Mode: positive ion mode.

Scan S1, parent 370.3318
strong (>30%): 335.293 [C22H39O2+ (H2O + NH3 lost)]
medium (5-30%): 81.069 [C6H9+] 83.085 [C6H11+] 95.083 [C7H11+] 109.099 [C8H13+] 121.101 123.114 161.135 193.157 [C13H21O+] 212.164 [C12H22NO2+] 212.200 [C13H26NO+] 214.179 [C12H24NO2+] 228.195 [C13H26NO2+] 299.273 [C22H35+ (H9NO3 lost)] 317.283 [C22H37O+ (2 H2O + NH3 lost)] 334.309 [C22H40NO+ (2 H2O lost)] 336.298 352.320 [C22H42NO2+ (H2O lost)]
Call: C22H44NO3+; most likely C22H43NO3 as [M+H]+. No structure assigned. Retention 425 s.

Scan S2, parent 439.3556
strong (>30%): 439.356 [precursor]
medium (5-30%): 109.101 [C8H13+] 189.167 421.343 [C30H45O+ (H2O lost)]
weak (<5%): 121.100 123.116 133.101 135.118 161.131 179.141 [C12H19O+] 187.146 [C14H19+] 191.179 [C14H23+] 193.158 [C13H21O+] 203.177 [C15H23+] 217.196 [C16H25+] 241.193 [C18H25+] 285.222 [C20H29O+] 422.346
Call: Ion formula C30H47O2+; adduct and structure open. Retention 426 s.

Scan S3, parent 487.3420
strong (>30%): 453.335 469.328 [C30H45O4+ (H2O lost)] 470.334 471.345 487.341 [precursor]
medium (5-30%): 109.100 [C8H13+] 121.100 133.099 135.118 149.131 161.133 173.131 [C13H17+] 175.148 203.142 [C14H19O+] 221.154 [C14H21O2+] 371.257 [C24H35O3+] 435.327 451.325 [C30H43O3+ (2 H2O lost)]
Call: Ion formula C30H47O5+; adduct and structure open. Retention 430 s.

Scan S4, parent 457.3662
strong (>30%): 457.366 [precursor]
medium (5-30%): 147.117 161.134 187.149 [C14H19+] 189.163 [C14H21+] 201.164 [C15H21+] 203.180 [C15H23+] 207.172 [C14H23O+] 341.283 [C24H37O+] 421.344 [C30H45O+ (2 H2O lost)] 423.362 439.355 [C30H47O2+ (H2O lost)] 440.359 441.338 [C29H45O3+ (CH4 lost)]
weak (<5%): 109.099 [C8H13+] 159.116 175.149 215.177 [C16H23+]
Call: Ion formula C30H49O3+; adduct and structure open. Retention 436 s.

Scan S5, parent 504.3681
strong (>30%): 451.318 [C30H43O3+ (2 H2O + NH3 lost)] 453.334 469.330 [C30H45O4+ (H2O + NH3 lost)] 487.339 [C30H47O5+ (NH3 lost)] 504.369 [precursor]
medium (5-30%): 109.100 [C8H13+] 121.100 125.097 [C8H13O+] 135.116 159.116 177.129 [C12H17O+] 189.165 [C14H21+] 379.298 [C27H39O+] 423.327 [C29H43O2+ (CH7NO3 lost)] 435.323 470.335 471.345 488.345
Call: C30H50NO5+; most likely C30H46O5 as [M+NH4]+. No structure assigned. Retention 437 s.

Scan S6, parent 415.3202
strong (>30%): 415.319 [precursor]
medium (5-30%): 235.170 [C15H23O2+] 397.308 [C27H41O2+ (H2O lost)]
weak (<5%): 121.101 133.103 147.117 159.117 161.132 175.147 189.163 [C14H21+] 191.141 [C13H19O+] 201.166 205.158 [C14H21O+] 231.172 [C16H23O+] 236.176 255.208 [C19H27+] 379.302 [C27H39O+ (2 H2O lost)] 398.312
Call: Ion formula C27H43O3+; adduct and structure open. Retention 439 s.

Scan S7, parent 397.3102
strong (>30%): 379.300 [C27H39O+ (H2O lost)] 397.308 [precursor]
medium (5-30%): 109.101 [C8H13+] 133.097 147.117 159.117 161.132 173.135 175.147 185.129 191.145 199.146 [C15H19+] 201.163 [C15H21+] 217.160 [C15H21O+] 219.178 337.256 355.262 [C24H35O2+ (C3H6 lost)] 380.302
Call: Ion formula C27H41O2+; adduct and structure open. Retention 440 s.

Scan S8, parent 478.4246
strong (>30%): 361.308 [C24H41O2+] 425.374 [C30H49O+ (2 H2O + NH3 lost)] 443.347
medium (5-30%): 83.088 109.102 [C8H13+] 127.112 [C8H15O+] 191.180 [C14H23+] 203.179 [C15H23+] 207.176 217.193 [C16H25+] 299.273 317.286 [C22H37O+] 343.300 362.310 378.337 [C24H44NO2+] 426.381 442.344 461.362
Call: C30H56NO3+; most likely C30H52O3 as [M+NH4]+. No structure assigned. Retention 442 s.

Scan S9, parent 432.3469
strong (>30%): 415.320 [C27H43O3+ (NH3 lost)]
medium (5-30%): 379.300 [C27H39O+ (2 H2O + NH3 lost)] 397.309 [C27H41O2+ (H2O + NH3 lost)] 416.322
weak (<5%): 189.161 191.142 235.169 [C15H23O2+] 275.204 398.310 432.343 [precursor]
Call: Ion formula C27H46NO3+; adduct and structure open. Class: Steroids and steroid derivatives. Retention 443 s.

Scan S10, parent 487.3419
strong (>30%): 347.220 [C21H31O4+] 469.331 [C30H45O4+ (H2O lost)] 470.333 487.342 [precursor]
medium (5-30%): 109.101 [C8H13+] 123.116 133.101 135.116 159.117 173.133 [C13H17+] 175.148 177.127 [C12H17O+] 203.143 [C14H19O+] 221.153 [C14H21O2+] 313.215 [C21H29O2+] 451.320 [C30H43O3+ (2 H2O lost)] 453.335 471.344
Call: Ion formula C30H47O5+; adduct and structure open. Retention 446 s.

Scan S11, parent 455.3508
strong (>30%): 455.351 [precursor]
medium (5-30%): 109.102 [C8H13+] 382.221 437.339 [C30H45O2+ (H2O lost)]
weak (<5%): 121.100 135.117 159.116 161.132 175.149 187.147 [C14H19+] 189.163 [C14H21+] 217.160 [C15H21O+] 217.191 219.175 [C15H23O+] 235.166 [C15H23O2+] 421.313 [C29H41O2+ (CH6O lost)] 421.341 438.347
Call: Ion formula C30H47O3+; adduct and structure open. Retention 447 s.

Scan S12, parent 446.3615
strong (>30%): 429.335 [C28H45O3+ (NH3 lost)]
medium (5-30%): 189.158 205.157 [C14H21O+] 289.215 [C19H29O2+] 393.313 [C28H41O+ (2 H2O + NH3 lost)] 410.356 411.286 411.326 [C28H43O2+ (H2O + NH3 lost)] 430.342 446.360 [precursor]
weak (<5%): 147.116 161.132 175.149 207.172 223.168 [C14H23O2+] 290.219 427.381 428.355
Call: Ion formula C28H48NO3+; adduct and structure open. Retention 448 s.

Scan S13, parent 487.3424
strong (>30%): 109.100 [C8H13+] 133.101 135.116 347.221 [C21H31O4+] 469.331 [C30H45O4+ (H2O lost)] 487.342 [precursor]
medium (5-30%): 121.101 123.116 147.117 149.132 159.116 175.148 177.128 [C12H17O+] 187.147 [C14H19+] 221.154 [C14H21O2+] 453.337 470.333 471.344
Call: Ion formula C30H47O5+; adduct and structure open. Retention 449 s.

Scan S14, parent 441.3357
strong (>30%): 163.148 441.336 [precursor]
medium (5-30%): 107.084 [C8H11+] 121.100 137.134 [C10H17+] 164.152 175.150 225.163 [C17H21+] 235.169 [C15H23O2+] 423.323 [C29H43O2+ (H2O lost)]
weak (<5%): 95.086 [C7H11+] 149.133 161.130 191.178 [C14H23+] 201.164 [C15H21+] 243.174 [C17H23O+] 261.183 [C17H25O2+] 405.313 [C29H41O+ (2 H2O lost)]
Call: Tentative composition C29H45O3+. Retention 450 s.

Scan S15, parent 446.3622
strong (>30%): 289.217 [C19H29O2+] 429.335 [C28H45O3+ (NH3 lost)]
medium (5-30%): 147.115 175.148 189.166 205.160 [C14H21O+] 207.175 [C14H23O+] 223.169 [C14H23O2+] 393.314 [C28H41O+ (2 H2O + NH3 lost)] 411.291 411.322 [C28H43O2+ (H2O + NH3 lost)] 428.329 430.336 446.362 [precursor]
weak (<5%): 161.131 187.150 [C14H19+] 290.218 428.355 [C28H46NO2+ (H2O lost)]
Call: Ion formula C28H48NO3+; adduct and structure open. Retention 451 s.

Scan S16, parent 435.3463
strong (>30%): 109.101 [C8H13+] 111.079 [C7H11O+] 119.085 [C9H11+] 149.132 161.132 175.148 203.178 [C15H23+] 383.326 401.342 417.332 [C27H45O3+ (H2O lost)] 435.344 [precursor]
medium (5-30%): 107.085 [C8H11+] 133.101 135.116 147.117 159.118 163.148 217.195 [C16H25+]
Call: Ion formula C27H47O4+; adduct and structure open. Retention 451 s.

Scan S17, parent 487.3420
strong (>30%): 109.101 [C8H13+] 133.101 135.117 347.221 [C21H31O4+] 469.329 [C30H45O4+ (H2O lost)] 487.341 [precursor]
medium (5-30%): 121.100 123.116 147.117 149.134 159.117 173.132 [C13H17+] 175.148 187.148 [C14H19+] 313.215 [C21H29O2+] 435.326 453.336 470.334
Call: Ion formula C30H47O5+; adduct and structure open. Retention 452 s.

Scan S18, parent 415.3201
strong (>30%): 397.309 [C27H41O2+ (H2O lost)] 415.320 [precursor]
medium (5-30%): 175.147 379.299 [C27H39O+ (2 H2O lost)] 398.312
weak (<5%): 119.086 [C9H11+] 121.101 147.117 149.132 159.115 161.133 163.149 179.141 [C12H19O+] 187.148 [C14H19+] 189.162 [C14H21+] 193.157 [C13H21O+] 247.203 [C17H27O+] 255.209 [C19H27+]
Call: C27H43O3+; most likely C27H42O3 as [M+H]+. No structure assigned. Retention 453 s.

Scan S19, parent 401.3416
strong (>30%): 149.133 161.131 163.149 175.147 189.163 [C14H21+] 191.180 [C14H23+] 203.182 207.175 [C14H23O+] 249.184 [C16H25O2+] 383.329 [C27H43O+ (H2O lost)] 401.340 [precursor]
medium (5-30%): 107.086 [C8H11+] 121.099 135.117 159.116 179.143 [C12H19O+] 193.159 [C13H21O+] 384.337
Call: Ion formula C27H45O2+; adduct and structure open. Retention 457 s.

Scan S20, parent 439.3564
strong (>30%): 439.356 [precursor]
medium (5-30%): 109.101 [C8H13+] 421.346 [C30H45O+ (H2O lost)]
weak (<5%): 107.085 [C8H11+] 121.100 135.117 161.131 163.148 173.134 [C13H17+] 175.151 189.163 [C14H21+] 193.160 [C13H21O+] 205.158 [C14H21O+] 217.194 [C16H25+] 221.155 [C14H21O2+] 235.171 [C15H23O2+] 403.335 [C30H43+ (2 H2O lost)] 422.348
Call: Ion formula C30H47O2+; adduct and structure open. Retention 457 s.

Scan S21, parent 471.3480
strong (>30%): 437.342 453.339 [C30H45O3+ (H2O lost)] 455.311 [C29H43O4+ (CH4 lost)]
medium (5-30%): 107.085 [C8H11+] 109.101 [C8H13+] 119.086 [C9H11+] 133.104 135.116 159.118 161.134 173.131 [C13H17+] 175.147 189.164 [C14H21+] 395.290 [C27H39O2+ (C3H8O2 lost)] 435.321 [C30H43O2+ (2 H2O lost)] 436.327 454.336 455.349
Call: Ion formula C30H47O4+; adduct and structure open. Retention 460 s.

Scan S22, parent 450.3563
strong (>30%): 147.118 397.307 [C27H41O2+ (2 H2O + NH3 lost)] 399.325 415.318 [C27H43O3+ (H2O + NH3 lost)]
medium (5-30%): 107.086 [C8H11+] 121.101 133.101 135.116 139.112 [C9H15O+] 149.129 161.132 165.126 [C11H17O+] 173.133 [C13H17+] 207.171 215.179 [C16H23+] 379.299 [C27H39O+ (H9NO3 lost)] 381.316 433.326 [C27H45O4+ (NH3 lost)]
Call: C27H48NO4+; most likely C27H44O4 as [M+NH4]+. No structure assigned. Retention 462 s.

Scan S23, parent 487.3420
strong (>30%): 109.101 [C8H13+] 135.116 453.335 469.332 [C30H45O4+ (H2O lost)] 487.341 [precursor]
medium (5-30%): 123.117 133.101 149.131 175.148 177.129 [C12H17O+] 189.165 [C14H21+] 285.221 [C20H29O+] 313.216 [C21H29O2+] 331.228 [C21H31O3+] 347.220 [C21H31O4+] 435.325 454.340 471.346
Call: Ion formula C30H47O5+; adduct and structure open. Retention 464 s.

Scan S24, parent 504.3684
strong (>30%): 109.101 [C8H13+] 313.179 453.336 469.330 [C30H45O4+ (H2O + NH3 lost)] 487.342 [C30H47O5+ (NH3 lost)]
medium (5-30%): 123.116 133.101 135.117 149.133 177.127 [C12H17O+] 189.164 [C14H21+] 313.215 [C21H29O2+] 329.210 [C21H29O3+] 331.227 [C21H31O3+] 347.221 [C21H31O4+] 435.327 471.347 488.344
Call: C30H50NO5+; most likely C30H46O5 as [M+NH4]+. No structure assigned. Retention 465 s.

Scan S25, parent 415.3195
strong (>30%): 397.309 [C27H41O2+ (H2O lost)] 415.320 [precursor]
medium (5-30%): 135.117 147.116 161.134 175.147 379.297 [C27H39O+ (2 H2O lost)] 398.312
weak (<5%): 105.071 [C8H9+] 107.085 [C8H11+] 149.132 159.118 163.147 187.147 [C14H19+] 189.166 [C14H21+] 191.145 [C13H19O+] 193.158 [C13H21O+] 271.155
Call: Ion formula C27H43O3+; adduct and structure open. Co-elutes with S22, which gives this ion as a fragment: possibly formed in the source. Retention 465 s.

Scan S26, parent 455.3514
strong (>30%): 437.342 [C30H45O2+ (H2O lost)] 455.351 [precursor]
medium (5-30%): 109.101 [C8H13+] 135.116 147.117 161.132 175.148 199.149 [C15H19+] 201.164 [C15H21+] 217.159 [C15H21O+] 339.269 [C24H35O+] 379.298 [C27H39O+ (C3H8O2 lost)] 397.309 [C27H41O2+ (C3H6O lost)] 403.336 413.304 [C27H41O3+ (C3H6 lost)] 421.345 422.347 438.344
Call: Ion formula C30H47O3+; adduct and structure open. Retention 466 s.

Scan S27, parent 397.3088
strong (>30%): 397.310 [precursor]
medium (5-30%): 83.049 [C5H7O+] 147.117 161.132 175.150 201.163 [C15H21+] 205.162 219.175 [C15H23O+] 379.298 [C27H39O+ (H2O lost)]
weak (<5%): 119.087 121.099 159.115 173.135 177.128 [C12H17O+] 199.146 [C15H19+] 217.159 [C15H21O+] 223.165 380.307
Call: Ion formula C27H41O2+; adduct and structure open. Retention 467 s.

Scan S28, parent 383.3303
strong (>30%): 163.147 175.148 191.179 [C14H23+] 365.317 [C27H41+ (H2O lost)] 383.329 [precursor]
medium (5-30%): 107.085 [C8H11+] 109.102 [C8H13+] 119.085 [C9H11+] 133.100 135.120 147.118 149.128 159.119 161.133 177.167 189.166 203.180 [C15H23+] 207.175 [C14H23O+]
Call: Ion formula C27H43O+; adduct and structure open. Retention 472 s.

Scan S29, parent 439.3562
strong (>30%): 439.357 [precursor]
medium (5-30%): 207.175 [C14H23O+] 355.299 [C25H39O+ (C5H8O lost)] 421.346 [C30H45O+ (H2O lost)]
weak (<5%): 109.101 [C8H13+] 121.100 135.079 [C9H11O+] 149.132 161.131 173.132 [C13H17+] 187.145 189.163 [C14H21+] 203.179 [C15H23+] 217.159 [C15H21O+] 217.194 [C16H25+] 357.278 [C24H37O2+ (C6H10 lost)] 381.311 [C27H41O+ (C3H6O lost)] 403.336 [C30H43+ (2 H2O lost)]
Call: Ion formula C30H47O2+; adduct and structure open. Possibly formed in the source. Retention 473 s.

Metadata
Source given for the study: eudicotyledons
Mass spectrometer: Maxis II q-TOF
Preparation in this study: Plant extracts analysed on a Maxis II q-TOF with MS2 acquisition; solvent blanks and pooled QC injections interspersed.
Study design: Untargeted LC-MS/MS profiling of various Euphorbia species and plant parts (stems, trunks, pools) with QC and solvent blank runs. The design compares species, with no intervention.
Dataset: Various plant parts
Tags: Euphorbia, LC-MS
